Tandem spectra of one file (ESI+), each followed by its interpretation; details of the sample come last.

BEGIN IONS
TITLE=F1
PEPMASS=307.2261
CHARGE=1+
307.228 100 precursor
275.201 34 C18H27O2+ (loss of CH4O)
95.086 23 C7H11+
95.049 21 C6H7O+
151.112 20 C10H15O+ (loss of C9H16O2)
81.070 20 C6H9+
107.086 12 C8H11+
93.070 12 C7H9+
67.055 11 C5H7+
121.101 11 C9H13+ (loss of C10H18O3)
165.128 11 C11H17O+ (loss of C8H14O2)
69.070 11 C5H9+
109.101 11 C8H13+ (loss of C11H18O3)
133.102 10 C10H13+ (loss of C9H18O3)
137.096 10 C9H13O+ (loss of C10H18O2)
119.086 10 C9H11+ (loss of C10H20O3)
123.080 9 C8H11O+ (loss of C11H20O2)
115.039 9
END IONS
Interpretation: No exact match. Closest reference: FA 18:3;O2 ([M+H-H2O]+ 293.2111), shifted by +14.0157 (+CH2). That gives C19H31O3+. Treat the relationship as a lead only. Retention 4.7 min.

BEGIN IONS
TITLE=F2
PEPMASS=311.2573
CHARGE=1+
81.070 100 C6H9+
95.086 88 C7H11+
109.101 64 C8H13+
279.232 63 C18H31O2+ (loss of CH4O)
67.055 51 C5H7+
57.070 49 C4H9+
121.101 45 C9H13+ (loss of C10H22O3)
123.117 42 C9H15+ (loss of C10H20O3)
135.117 40 C10H15+ (loss of C9H20O3)
83.086 38 C6H11+
69.070 37 C5H9+
93.070 35 C7H9+
107.086 30 C8H11+
261.221 23 C18H29O+ (loss of CH6O2)
127.112 21 C8H15O+ (loss of C11H20O2)
85.065 21 C5H9O+
97.101 20 C7H13+
149.133 20 C11H17+ (loss of C8H18O3)
END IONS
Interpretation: Ion formula C19H35O3+; adduct and structure open. Class: Fatty Acyls. Retention 4.7 min.

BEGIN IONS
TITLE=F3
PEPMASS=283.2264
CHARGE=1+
95.086 100 C7H11+ (loss of C10H20O3)
81.070 85 C6H9+
121.101 68 C9H13+ (loss of C8H18O3)
69.070 66 C5H9+
83.086 65 C6H11+
135.117 63 C10H15+ (loss of C7H16O3)
109.101 62 C8H13+ (loss of C9H18O3)
57.070 49 C4H9+
67.055 44 C5H7+
97.101 44 C7H13+ (loss of C10H18O3)
97.065 41 C6H9O+ (loss of C11H22O2)
123.117 41 C9H15+ (loss of C8H16O3)
149.133 39 C11H17+ (loss of C6H14O3)
107.086 37 C8H11+ (loss of C9H20O3)
93.070 36 C7H9+ (loss of C10H22O3)
71.086 34 C5H11+
251.201 31 C16H27O2+ (loss of CH4O)
205.195 31 C15H25+ (loss of C2H6O3)
END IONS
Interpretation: Ion formula C17H31O3+; adduct and structure open. Retention 4.8 min.

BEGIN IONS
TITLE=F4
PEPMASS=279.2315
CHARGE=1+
95.086 100 C7H11+ (loss of C11H20O2)
81.070 83 C6H9+ (loss of C12H22O2)
109.101 45 C8H13+ (loss of C10H18O2)
67.055 45 C5H7+
121.101 39 C9H13+ (loss of C9H18O2)
135.117 29 C10H15+ (loss of C8H16O2)
93.070 27 C7H9+ (loss of C11H22O2)
107.086 26 C8H11+ (loss of C10H20O2)
69.070 25 C5H9+
83.086 23 C6H11+ (loss of C12H20O2)
279.231 22 precursor
79.054 17 C6H7+
233.227 17 C17H29+ (loss of CH2O2)
149.024 16
123.117 15 C9H15+ (loss of C9H16O2)
71.086 14 C5H11+
149.133 12 C11H17+ (loss of C7H14O2)
97.101 11 C7H13+ (loss of C11H18O2)
END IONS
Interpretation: Ion formula C18H31O2+; adduct and structure open. Class: Fatty Acyls. Retention 4.8 min.

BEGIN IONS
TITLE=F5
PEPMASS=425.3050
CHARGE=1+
425.305 100 precursor
89.060 81
69.070 61 C5H9+
133.086 52
239.149 49
407.293 31 C28H39O2+ (loss of H2O)
83.086 28 C6H11+
71.086 26 C5H11+
81.070 25 C6H9+
95.086 22 C7H11+
107.086 21 C8H11+
121.101 21 C9H13+
109.101 19 C8H13+
379.301 19 C27H39O+ (loss of CH2O2)
93.070 17 C7H9+
57.070 15 C4H9+
135.117 14 C10H15+
199.149 12 C15H19+
END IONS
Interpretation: Ion formula C28H41O3+; adduct and structure open. Retention 4.8 min.

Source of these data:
Source given for the study: environmental samples
Acquired on: Q Exactive
Study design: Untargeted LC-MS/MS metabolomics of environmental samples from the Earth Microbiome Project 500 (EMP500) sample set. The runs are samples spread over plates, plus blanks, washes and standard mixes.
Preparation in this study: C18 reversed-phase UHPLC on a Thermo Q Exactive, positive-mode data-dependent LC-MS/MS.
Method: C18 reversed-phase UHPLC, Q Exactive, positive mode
Study: EMP 500 Metabolomics
